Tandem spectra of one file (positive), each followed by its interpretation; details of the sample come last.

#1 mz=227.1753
227.176 -- 100 precursor
209.164 -- 18 C12H21N2O+ loss of H2O
156.916 -- 2
114.091 -- 16 C6H12NO+
113.108 -- 3 C6H13N2+
96.081 -- 24 C6H10N+
91.001 -- 2
90.977 -- 2
79.054 -- 3 C6H7+
69.070 -- 3 C5H9+
57.051 -- 2
-> The ion is C12H23N2O2+. (p = 0.99). It comes off at 0.8 min.

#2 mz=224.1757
224.176 -- 69 precursor
206.166 -- 6 C12H20N3+ loss of H2O
165.054 -- 13
155.975 -- 4
141.960 -- 3
126.103 -- 46 C6H12N3+ loss of C6H10O
109.076 -- 100 C6H9N2+
93.070 -- 11 C7H9+
77.872 -- 3
73.987 -- 3
-> Likely formula C12H21N3O ([M+H]+, ion C12H22N3O+). (p = 0.99). It comes off at 2.1 min.

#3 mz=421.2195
421.220 -- 100 precursor
403.209 -- 10 C21H32NaO6+ loss of H2O
340.665 -- 1
325.695 -- 1
181.845 -- 1
-> The ion is C21H34NaO7+. (p = 0.90). It comes off at 2.2 min.

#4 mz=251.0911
251.091 -- 100 precursor
236.069 -- 1
233.117 -- 1
232.929 -- 1
208.070 -- 1
207.065 -- 16 C11H11O4+ loss of C2H4O
175.039 -- 24 C10H7O3+ loss of C3H8O2
147.044 -- 8 C9H7O2+
119.049 -- 6 C8H7O+
117.069 -- 1
115.054 -- 1
107.085 -- 1
91.054 -- 3 C7H7+
-> The ion is C13H15O5+. (p = 1.00). It comes off at 2.4 min.

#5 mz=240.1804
181.047 -- 6
147.101 -- 19
103.075 -- 100 C5H11O2+ (piece *CCOCCOC)
59.050 -- 76 C3H7O+
-> [M+NH4]+ of C10H22O5: Tetraglyme, COCCOCCOCCOCCOC. (p = 0.94). It comes off at 2.4 min.
Possible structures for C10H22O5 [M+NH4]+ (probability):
- Tetraglyme, COCCOCCOCCOCCOC, p=0.94
- something else, p=0.06

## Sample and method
Organism or sample type: Rattus norvegicus
MS platform: Q Exactive
Study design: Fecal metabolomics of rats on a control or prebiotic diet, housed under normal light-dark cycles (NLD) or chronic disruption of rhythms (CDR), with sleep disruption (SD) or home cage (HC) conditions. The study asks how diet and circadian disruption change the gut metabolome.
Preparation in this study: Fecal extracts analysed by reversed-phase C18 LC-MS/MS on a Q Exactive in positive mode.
Setting: chronic disruption of rhythms
Material: feces
Treatment: prebiotic diet
Data set: ONR Primary - Rat - fecal
Repository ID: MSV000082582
